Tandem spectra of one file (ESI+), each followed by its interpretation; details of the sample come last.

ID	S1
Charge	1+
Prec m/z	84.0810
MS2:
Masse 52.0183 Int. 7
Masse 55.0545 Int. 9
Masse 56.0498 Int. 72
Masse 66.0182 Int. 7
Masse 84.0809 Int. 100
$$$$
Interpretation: Composition C5H10N+; not identified further. RT 16.9 min. Collision energy 40.
Possible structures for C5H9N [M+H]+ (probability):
  0.07 Pentanenitrile, CCCCC#N
  0.04 2-Methylbutyronitrile, CCC(C)C#N
  0.89 none of these
Peak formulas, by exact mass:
  55.0545 C4H7+ (CH3N lost)
  56.0498 C3H6N+ (C2H4 lost)
  84.0809 C5H10N+ precursor

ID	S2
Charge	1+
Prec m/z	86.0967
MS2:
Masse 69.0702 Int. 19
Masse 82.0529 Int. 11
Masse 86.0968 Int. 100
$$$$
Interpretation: Composition C5H12N+; not identified further. May be an in-source fragment. RT 16.9 min. Collision energy 40.
Peak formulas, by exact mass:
  69.0702 C5H9+ (NH3 lost)
  86.0968 C5H12N+ precursor

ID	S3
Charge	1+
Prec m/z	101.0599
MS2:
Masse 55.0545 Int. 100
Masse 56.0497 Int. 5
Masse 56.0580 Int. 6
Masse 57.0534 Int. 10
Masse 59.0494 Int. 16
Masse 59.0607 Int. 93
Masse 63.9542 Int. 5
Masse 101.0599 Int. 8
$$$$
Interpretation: Putatively 5-valerolactone (C5H8O2, [M+H]+): O=C1CCCCO1 A positional isomer or stereoisomer could give the same spectrum. RT 16.9 min. Collision energy 40.
Peak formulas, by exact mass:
  55.0545 C4H7+ (CH2O2 lost)
  59.0494 C3H7O+ (C2H2O lost)
  101.0599 C5H9O2+ precursor

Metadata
Sample origin: Homo sapiens
Acquired on: Thermo Fusion Tribrid Orbitrap
Sample metadata: extract: 80% methanol with 0.1% formic acid; material: feces; chromatography: Reversed phase; BEH C18 column (2.1 × 100 mm, 1.7 µm particle size; ); treatment: defined diet
Data set: Global profiling for human feces
Repository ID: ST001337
